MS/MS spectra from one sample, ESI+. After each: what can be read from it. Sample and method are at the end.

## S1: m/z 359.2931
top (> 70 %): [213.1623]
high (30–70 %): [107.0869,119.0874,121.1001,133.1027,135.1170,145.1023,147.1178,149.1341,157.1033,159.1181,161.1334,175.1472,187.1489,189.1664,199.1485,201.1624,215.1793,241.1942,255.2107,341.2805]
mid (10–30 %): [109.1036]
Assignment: Ion formula C24H39O2+; adduct and structure open. Likely class: Steroids and steroid derivatives. Confidence 0.99. Eluted at 352 s.
Peaks:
107.0869 = C8H11+
119.0874 = C9H11+
121.1001 = C9H13+
133.1027 = C10H13+
135.1170 = C10H15+
145.1023 = C11H13+
147.1178 = C11H15+
149.1341 = C11H17+
157.1033 = C12H13+
159.1181 = C12H15+
161.1334 = C12H17+
175.1472 = C13H19+
187.1489 = C14H19+
189.1664 = C14H21+
199.1485 = C15H19+
201.1624 = C15H21+
213.1623 = C16H21+
215.1793 = C16H23+
241.1942 = C18H25+
255.2107 = C19H27+
Possible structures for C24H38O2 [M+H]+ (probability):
CC(CCC=O)C1CCC2C3CC=C4CC(O)CCC4(C)C3CCC12C (12%)
something else (88%)

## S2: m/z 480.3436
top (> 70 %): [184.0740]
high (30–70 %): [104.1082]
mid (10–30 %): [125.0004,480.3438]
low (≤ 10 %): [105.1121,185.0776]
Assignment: Ion C24H51NO6P+, likely [M+H]+ of C24H50NO6P; structure open. Likely class: Glycerophospholipids. Confidence 0.99. Eluted at 348 s.
Peaks:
104.1082 = C5H14NO+
125.0004 = C2H6O4P+
480.3438 = C24H51NO6P+ (precursor)

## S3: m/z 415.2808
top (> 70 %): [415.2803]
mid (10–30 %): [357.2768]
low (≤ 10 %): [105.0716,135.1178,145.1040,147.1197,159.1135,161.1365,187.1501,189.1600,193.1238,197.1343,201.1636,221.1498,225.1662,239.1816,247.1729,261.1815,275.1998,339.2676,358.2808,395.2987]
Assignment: Ion formula C24H40NaO4+; adduct and structure open. Likely class: Steroids and steroid derivatives. Confidence 1.00. Eluted at 337 s.
Peaks:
105.0716 = C8H9+
135.1178 = C10H15+
187.1501 = C14H19+
193.1238 = C12H17O2+
197.1343 = C15H17+
221.1498 = C12H22NaO2+
225.1662 = C17H21+
247.1729 = C16H23O2+
261.1815 = C15H26NaO2+
415.2803 = C24H40NaO4+ (precursor)

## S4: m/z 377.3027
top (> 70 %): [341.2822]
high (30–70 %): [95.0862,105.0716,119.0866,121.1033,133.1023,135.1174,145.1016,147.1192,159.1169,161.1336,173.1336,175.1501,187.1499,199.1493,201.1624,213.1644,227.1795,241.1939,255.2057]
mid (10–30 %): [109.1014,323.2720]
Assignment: Ion formula C24H41O3+; adduct and structure open. Likely class: Steroids and steroid derivatives. Confidence 0.99. Eluted at 328 s.
Peaks:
95.0862 = C7H11+
105.0716 = C8H9+
109.1014 = C8H13+
119.0866 = C9H11+
121.1033 = C9H13+
133.1023 = C10H13+
135.1174 = C10H15+
145.1016 = C11H13+
159.1169 = C12H15+
161.1336 = C12H17+
173.1336 = C13H17+
175.1501 = C13H19+
187.1499 = C14H19+
199.1493 = C15H19+
201.1624 = C15H21+
323.2720 = C24H35+ loss of 3 H2O
341.2822 = C24H37O+ loss of 2 H2O

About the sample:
Source given for the study: animalia
MS platform: maXis
Preparation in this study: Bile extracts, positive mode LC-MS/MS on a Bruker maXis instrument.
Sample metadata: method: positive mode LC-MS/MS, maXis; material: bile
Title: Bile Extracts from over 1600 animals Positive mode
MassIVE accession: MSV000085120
